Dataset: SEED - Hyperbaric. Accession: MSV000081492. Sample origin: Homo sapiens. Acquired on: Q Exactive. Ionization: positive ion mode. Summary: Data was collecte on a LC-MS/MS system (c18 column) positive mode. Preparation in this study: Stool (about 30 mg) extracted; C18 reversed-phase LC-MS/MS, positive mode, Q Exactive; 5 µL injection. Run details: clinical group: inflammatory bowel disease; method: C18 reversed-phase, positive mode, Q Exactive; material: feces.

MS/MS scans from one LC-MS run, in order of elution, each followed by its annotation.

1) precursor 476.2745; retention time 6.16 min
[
m/z 57.0703 intensité 0.03
m/z 71.0859 intensité 0.01
m/z 81.0700 intensité 0.01
m/z 90.9764 intensité 0.01
m/z 95.0855 intensité 0.01 (C7H11+)
m/z 120.9663 intensité 0.17
m/z 145.9979 intensité 0.05 (C2H6NNaO3P+)
m/z 164.0083 intensité 0.04 (C2H8NNaO4P+)
m/z 176.9922 intensité 0.04 (C3H7NaO5P+)
m/z 195.0028 intensité 0.12 (C3H9NaO6P+)
m/z 313.2732 intensité 0.34 (C19H37O3+)
m/z 314.2766 intensité 0.02
m/z 353.2661 intensité 0.03 (C19H38NaO4+)
m/z 415.2221 intensité 0.27 (C19H37NaO6P+)
m/z 416.2240 intensité 0.04
m/z 433.2329 intensité 1.00 (C19H39NaO7P+)
m/z 434.2364 intensité 0.13
m/z 476.2756 intensité 0.22 (C21H44NNaO7P+ precursor)
]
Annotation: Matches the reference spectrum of LPE 16:0: C21H44NO7P, ion [M+Na]+. Belongs to lysophosphatidylethanolamine.

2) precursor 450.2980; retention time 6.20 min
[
m/z 65.0286 intensité 0.05
m/z 70.0089 intensité 0.05
m/z 80.9479 intensité 0.07
m/z 81.0702 intensité 0.10 (C6H9+)
m/z 84.0812 intensité 0.08 (C5H10N+)
m/z 90.9767 intensité 0.08
m/z 93.0696 intensité 0.06 (C7H9+)
m/z 95.0854 intensité 0.11 (C7H11+)
m/z 112.9804 intensité 0.05
m/z 238.1577 intensité 0.05 (C10H25NO3P+)
m/z 246.1004 intensité 0.05
m/z 278.2840 intensité 1.00 (C19H36N+)
m/z 279.2875 intensité 0.07
m/z 296.2945 intensité 0.64 (C19H38NO+)
m/z 313.9835 intensité 0.07
m/z 406.7633 intensité 0.06
m/z 432.2883 intensité 0.36 (C22H43NO5P+)
m/z 450.2985 intensité 0.31 (C22H45NO6P+ precursor)
]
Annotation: The ion is C22H45NO6P+. Likely class: Glycerophospholipids.

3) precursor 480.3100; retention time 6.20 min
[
m/z 55.0547 intensité 0.03
m/z 57.0339 intensité 0.03
m/z 57.0704 intensité 0.04 (C4H9+)
m/z 67.0545 intensité 0.04 (C5H7+)
m/z 69.0703 intensité 0.14 (C5H9+)
m/z 81.0700 intensité 0.09 (C6H9+)
m/z 83.0858 intensité 0.12 (C6H11+)
m/z 95.0855 intensité 0.13 (C7H11+)
m/z 97.1010 intensité 0.08 (C7H13+)
m/z 104.1069 intensité 0.04
m/z 109.1013 intensité 0.04 (C8H13+)
m/z 121.1011 intensité 0.07 (C9H13+)
m/z 135.1165 intensité 0.10 (C10H15+)
m/z 140.0679 intensité 0.11
m/z 149.1324 intensité 0.02
m/z 308.2941 intensité 0.03
m/z 339.2894 intensité 1.00 (C21H39O3+)
m/z 340.2931 intensité 0.11
]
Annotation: Level 3: LPE 18:1 | C23H46NO7P | [M+H]+. Double-bond position and branching are not determined.

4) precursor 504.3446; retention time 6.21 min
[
m/z 60.0811 intensité 0.06 (C3H10N+)
m/z 67.0546 intensité 0.01
m/z 71.0732 intensité 0.02
m/z 86.0965 intensité 0.46 (C5H12N+)
m/z 89.0597 intensité 0.01
m/z 93.0696 intensité 0.01
m/z 95.0857 intensité 0.01
m/z 104.1070 intensité 1.00 (C5H14NO+)
m/z 105.1105 intensité 0.02
m/z 125.0000 intensité 0.30 (C2H6O4P+)
m/z 181.0261 intensité 0.17 (C5H10O5P+)
m/z 184.0735 intensité 0.38 (C5H15NO4P+)
m/z 240.0999 intensité 0.11 (C8H19NO5P+)
m/z 279.1394 intensité 0.01
m/z 504.3452 intensité 0.50 (C26H51NO6P+ precursor)
]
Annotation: Ion C26H51NO6P+, likely [M+H]+ of C26H50NO6P; structure open. Likely class: Glycerophospholipids.

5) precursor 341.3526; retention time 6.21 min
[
m/z 57.0702 intensité 0.02
m/z 62.9821 intensité 0.01
m/z 69.0700 intensité 0.02
m/z 71.0856 intensité 0.02
m/z 83.0855 intensité 0.02
m/z 85.1013 intensité 0.02
m/z 86.0965 intensité 1.00 (C5H12N+)
m/z 87.0998 intensité 0.01
m/z 90.9764 intensité 0.01
m/z 95.0853 intensité 0.02
m/z 103.1230 intensité 0.09 (C5H15N2+)
m/z 109.1015 intensité 0.02
m/z 117.1469 intensité 0.01
m/z 263.0283 intensité 0.01
m/z 299.9773 intensité 0.01
m/z 324.3262 intensité 0.21 (C21H42NO+)
m/z 325.3289 intensité 0.03
m/z 341.3530 intensité 0.92 (C21H45N2O+ precursor)
]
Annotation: Ion C21H45N2O+, likely [M+H]+ of C21H44N2O; structure open. Likely class: Fatty Acyls.
Possible structures for C21H44N2O [M+H]+ (probability): N-(5-aminopentyl)hexadecanamide, CCCCCCCCCCCCCCCC(=O)NCCCCCN (in silico) (11%); something else (89%)

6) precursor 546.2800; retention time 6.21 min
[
m/z 60.0812 intensité 0.07 (C3H10N+)
m/z 73.0288 intensité 0.08 (C3H5O2+)
m/z 80.0547 intensité 0.06
m/z 86.0965 intensité 0.21 (C5H12N+)
m/z 89.0597 intensité 0.18 (C4H9O2+)
m/z 104.1070 intensité 0.90 (C5H14NO+)
m/z 120.9663 intensité 0.05
m/z 124.9997 intensité 0.07
m/z 133.0855 intensité 0.08 (C6H13O3+)
m/z 177.1117 intensité 0.03
m/z 184.0734 intensité 1.00
m/z 195.0032 intensité 0.03
m/z 207.9978 intensité 0.07 (C3H8NNaO6P+)
m/z 339.2888 intensité 0.08 (C21H39O3+)
m/z 441.2372 intensité 0.04
m/z 459.2473 intensité 0.10 (C21H41NaO7P+)
m/z 528.3430 intensité 0.04
m/z 546.2791 intensité 0.06 (C24H46NNaO9P+ precursor)
]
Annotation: The ion is C24H46NNaO9P+. Likely class: Glycerophospholipids. Another ion of the same compound would help confirm this.

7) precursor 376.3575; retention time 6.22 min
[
m/z 53.0431 intensité 0.02
m/z 56.9981 intensité 0.03
m/z 57.0702 intensité 0.06 (C4H9+)
m/z 58.0656 intensité 0.05 (C3H8N+)
m/z 68.9084 intensité 0.04
m/z 71.9554 intensité 0.03
m/z 105.0698 intensité 0.18 (C8H9+)
m/z 117.0696 intensité 0.08 (C9H9+)
m/z 135.0805 intensité 1.00 (C9H11O+)
m/z 166.2013 intensité 0.03
m/z 190.1783 intensité 0.04
m/z 240.2687 intensité 0.20 (C16H34N+)
m/z 270.2802 intensité 0.03
m/z 335.1903 intensité 0.14
m/z 363.2348 intensité 0.03
m/z 376.3579 intensité 0.84 (C25H46NO+ precursor)
]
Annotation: The ion is C25H46NO+.
Possible structures for C25H45NO [M+H]+ (probability): N-[2-(4-methoxyphenyl)ethyl]hexadecan-1-amine, CCCCCCCCCCCCCCCCNCCc1ccc(OC)cc1 (13%); something else (87%)

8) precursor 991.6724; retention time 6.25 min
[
m/z 60.0812 intensité 0.05 (C3H10N+)
m/z 86.0965 intensité 0.15 (C5H12N+)
m/z 104.1070 intensité 1.00 (C5H14NO+)
m/z 105.1103 intensité 0.02
m/z 124.9999 intensité 0.04
m/z 184.0735 intensité 0.99 (C5H15NO4P+)
m/z 185.0772 intensité 0.02
m/z 258.1100 intensité 0.01
m/z 313.2729 intensité 0.02
m/z 478.3294 intensité 0.08 (C24H49NO6P+)
m/z 496.3401 intensité 0.41
m/z 497.3445 intensité 0.04
]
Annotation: The ion is C48H101N2O14P2+. Likely class: Glycerophospholipids.

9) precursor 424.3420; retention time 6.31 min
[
m/z 55.0547 intensité 0.03
m/z 57.0339 intensité 0.02
m/z 60.0812 intensité 0.16 (C3H10N+)
m/z 67.0545 intensité 0.02
m/z 69.0702 intensité 0.07 (C5H9+)
m/z 81.0700 intensité 0.03
m/z 83.0856 intensité 0.05 (C6H11+)
m/z 85.0285 intensité 1.00 (C4H5O2+)
m/z 86.0318 intensité 0.02
m/z 90.9766 intensité 0.04
m/z 95.0855 intensité 0.03
m/z 97.1011 intensité 0.04
m/z 109.1013 intensité 0.02
m/z 123.1168 intensité 0.01
m/z 144.1019 intensité 0.04
m/z 220.9346 intensité 0.03
m/z 288.9219 intensité 0.01
m/z 424.3422 intensité 0.48 (C25H46NO4+ precursor)
]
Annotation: The ion is C25H46NO4+. Likely class: Fatty Acyls.

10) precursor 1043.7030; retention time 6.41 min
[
m/z 60.0812 intensité 0.05 (C3H10N+)
m/z 71.0732 intensité 0.01
m/z 86.0965 intensité 0.17 (C5H12N+)
m/z 104.1070 intensité 1.00 (C5H14NO+)
m/z 105.1103 intensité 0.03
m/z 124.9998 intensité 0.05 (C2H6O4P+)
m/z 184.0734 intensité 1.00 (C5H15NO4P+)
m/z 185.0763 intensité 0.02
m/z 258.1092 intensité 0.01
m/z 339.2904 intensité 0.02
m/z 504.3449 intensité 0.06 (C26H51NO6P+)
m/z 522.3555 intensité 0.33
m/z 523.3598 intensité 0.04
]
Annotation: The ion is C52H105N2O14P2+. Likely class: Glycerophospholipids.

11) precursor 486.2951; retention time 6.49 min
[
m/z 90.9765 intensité 0.05
m/z 120.9663 intensité 0.07
m/z 145.9978 intensité 0.09 (C2H6NNaO3P+)
m/z 176.9924 intensité 0.40 (C3H7NaO5P+)
m/z 195.0025 intensité 0.05 (C3H9NaO6P+)
m/z 220.9341 intensité 0.01
m/z 300.9154 intensité 0.01
m/z 350.8910 intensité 0.01
m/z 363.2879 intensité 0.03
m/z 425.2428 intensité 0.12 (C21H39NaO5P+)
m/z 443.2534 intensité 1.00 (C21H41NaO6P+)
m/z 444.2570 intensité 0.14
m/z 486.2952 intensité 0.16 (C23H46NNaO6P+ precursor)
]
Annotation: [M+Na]+ of LPE O-18:2, C23H46NO6P.

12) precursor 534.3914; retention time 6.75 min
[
m/z 60.0812 intensité 0.04 (C3H10N+)
m/z 86.0965 intensité 0.11 (C5H12N+)
m/z 104.1070 intensité 1.00 (C5H14NO+)
m/z 105.1103 intensité 0.03
m/z 124.9998 intensité 0.06 (C2H6O4P+)
m/z 184.0734 intensité 0.14 (C5H15NO4P+)
m/z 262.9225 intensité 0.01
m/z 534.3919 intensité 0.10 (C28H57NO6P+ precursor)
]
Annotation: The ion is C28H57NO6P+. Likely class: Glycerophospholipids.

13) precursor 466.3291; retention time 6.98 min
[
m/z 56.0499 intensité 0.02
m/z 64.9777 intensité 0.11
m/z 81.0698 intensité 0.02
m/z 84.0808 intensité 0.08 (C5H10N+)
m/z 90.9770 intensité 0.02
m/z 142.0267 intensité 0.03
m/z 155.0101 intensité 0.08 (C3H8O5P+)
m/z 194.9357 intensité 0.12
m/z 262.9221 intensité 0.14
m/z 294.3150 intensité 1.00 (C20H40N+)
m/z 295.3185 intensité 0.11
m/z 312.3250 intensité 0.50 (C20H42NO+)
m/z 330.9111 intensité 0.02
m/z 334.3923 intensité 0.02
m/z 392.2920 intensité 0.07 (C20H43NO4P+)
m/z 448.3167 intensité 0.17 (C23H47NO5P+)
m/z 449.3255 intensité 0.03
m/z 466.3291 intensité 0.24 (C23H49NO6P+ precursor)
]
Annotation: Ion C23H49NO6P+, likely [M+H]+ of C23H48NO6P; structure open. Likely class: Glycerophospholipids.

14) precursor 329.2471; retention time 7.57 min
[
m/z 81.0700 intensité 0.26 (C6H9+)
m/z 93.0700 intensité 0.31 (C7H9+)
m/z 95.0855 intensité 0.25 (C7H11+)
m/z 105.0699 intensité 0.20 (C8H9+)
m/z 107.0855 intensité 0.27 (C8H11+)
m/z 109.1012 intensité 0.24 (C8H13+)
m/z 117.0696 intensité 0.18 (C9H9+)
m/z 119.0855 intensité 0.34 (C9H11+)
m/z 121.1012 intensité 0.27 (C9H13+)
m/z 131.0857 intensité 0.23 (C10H11+)
m/z 133.1011 intensité 0.30 (C10H13+)
m/z 135.1169 intensité 0.18 (C10H15+)
m/z 145.1013 intensité 0.27 (C11H13+)
m/z 147.1169 intensité 0.26 (C11H15+)
m/z 161.1322 intensité 0.24 (C12H17+)
m/z 173.1328 intensité 0.19 (C13H17+)
m/z 175.1482 intensité 0.19 (C13H19+)
m/z 329.2472 intensité 1.00 (C22H33O2+ precursor)
]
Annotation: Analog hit: 2-Androstenone | CC12CCC3C(CCC4CC=CCC43C)C1CCC2=O | [M+H]+ | delta +56.0262 | +C3H4O. So [M+H]+ of C22H32O2. Treat the relationship as a lead only.

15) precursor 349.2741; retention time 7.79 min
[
m/z 107.0657 intensité 0.03
m/z 113.0598 intensité 0.07 (C6H9O2+)
m/z 117.9951 intensité 0.03
m/z 123.0804 intensité 0.18 (C8H11O+)
m/z 137.0963 intensité 0.03 (C9H13O+)
m/z 152.0117 intensité 0.03
m/z 157.0770 intensité 0.03
m/z 176.1088 intensité 0.03
m/z 179.1429 intensité 0.24 (C12H19O+)
m/z 225.8903 intensité 0.03
m/z 231.0821 intensité 0.03
m/z 235.2459 intensité 0.03
m/z 293.2098 intensité 0.23 (C18H29O3+)
m/z 349.2739 intensité 1.00 (C22H37O3+ precursor)
]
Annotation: The ion is C22H37O3+.
Possible structures for C22H36O3 [M+H]+ (probability): CCCC=Cc1oc(CCCCCCCCCCC(=O)O)c(C)c1C (13%); something else (87%)

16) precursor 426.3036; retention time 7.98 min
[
m/z 56.0500 intensité 0.31 (C3H6N+)
m/z 61.0112 intensité 0.07 (C2H5S+)
m/z 67.0546 intensité 0.05 (C5H7+)
m/z 82.9999 intensité 0.03
m/z 90.9766 intensité 0.03
m/z 104.0528 intensité 1.00 (C4H10NS+)
m/z 147.0473 intensité 0.46 (C6H11O2S+)
m/z 164.0740 intensité 0.91 (C6H14NO2S+)
m/z 185.1864 intensité 0.03
m/z 378.3006 intensité 0.20 (C23H40NO3+)
]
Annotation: Tentative composition C24H44NO3S+.

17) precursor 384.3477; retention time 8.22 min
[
m/z 57.0704 intensité 0.10 (C4H9+)
m/z 69.0702 intensité 0.12 (C5H9+)
m/z 71.0859 intensité 0.08 (C5H11+)
m/z 81.0703 intensité 0.08 (C6H9+)
m/z 83.0857 intensité 0.15 (C6H11+)
m/z 95.0857 intensité 0.16 (C7H11+)
m/z 97.0645 intensité 0.08 (C6H9O+)
m/z 97.1010 intensité 0.25 (C7H13+)
m/z 111.0807 intensité 0.07 (C7H11O+)
m/z 111.1166 intensité 0.11 (C8H15+)
m/z 114.0911 intensité 0.11 (C6H12NO+)
m/z 121.1011 intensité 0.08 (C9H13+)
m/z 149.1322 intensité 0.07 (C11H17+)
m/z 269.1630 intensité 0.07
m/z 303.3047 intensité 0.15 (C22H39+)
m/z 306.2374 intensité 0.07
m/z 321.3148 intensité 0.13 (C22H41O+)
m/z 338.3416 intensité 1.00 (C22H44NO+)
]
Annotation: Ion C23H46NO3+, likely [M+H]+ of C23H45NO3; structure open.
Possible structures for C23H45NO3 [M+H]+ (probability): 23-amino-23-oxotricosanoic acid, NC(=O)CCCCCCCCCCCCCCCCCCCCCC(=O)O (14%); something else (86%)

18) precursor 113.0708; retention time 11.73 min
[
m/z 61.0335 intensité 0.01
m/z 69.0450 intensité 0.45 (C3H5N2+)
m/z 70.0486 intensité 0.01
m/z 70.0655 intensité 0.01
m/z 83.0604 intensité 0.03 (C4H7N2+)
m/z 95.0604 intensité 0.02
m/z 113.0709 intensité 1.00 (C5H9N2O+ precursor)
]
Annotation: Ion C5H9N2O+, likely [M+H]+ of C5H8N2O; structure open.
Possible structures for C5H8N2O [M+H]+ (probability): OCCn1ccnc1 (28%); something else (72%)

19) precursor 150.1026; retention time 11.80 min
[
m/z 56.0501 intensité 0.03 (C3H6N+)
m/z 66.0348 intensité 0.02 (C4H4N+)
m/z 69.0447 intensité 0.02 (C3H5N2+)
m/z 82.9451 intensité 0.21
m/z 93.0448 intensité 0.04 (C5H5N2+)
m/z 104.0531 intensité 0.02
m/z 109.0761 intensité 0.36 (C6H9N2+)
m/z 110.0601 intensité 0.10
m/z 110.0711 intensité 0.09 (C5H8N3+)
m/z 110.0841 intensité 0.13
m/z 123.0919 intensité 0.03 (C7H11N2+)
m/z 127.8948 intensité 0.02
m/z 133.0761 intensité 0.30 (C8H9N2+)
m/z 134.0712 intensité 0.35 (C7H8N3+)
m/z 136.0994 intensité 0.09
m/z 138.8285 intensité 0.02
m/z 150.1027 intensité 1.00 (C8H12N3+ precursor)
]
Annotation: The ion is C8H12N3+.

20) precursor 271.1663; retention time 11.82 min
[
m/z 107.0603 intensité 0.02 (C6H7N2+)
m/z 124.0870 intensité 0.28 (C6H10N3+)
m/z 135.0029 intensité 0.15
m/z 148.0869 intensité 0.23 (C8H10N3+)
m/z 150.0793 intensité 0.02
m/z 172.0878 intensité 0.04 (C10H10N3+)
m/z 184.8892 intensité 0.03
m/z 189.1135 intensité 0.20 (C10H13N4+)
m/z 213.1136 intensité 0.04 (C12H13N4+)
m/z 230.1402 intensité 0.26 (C12H16N5+)
m/z 231.1259 intensité 0.03
m/z 254.1408 intensité 0.13 (C14H16N5+)
m/z 271.1670 intensité 1.00 (C14H19N6+ precursor)
]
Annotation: Tentative composition C14H19N6+.
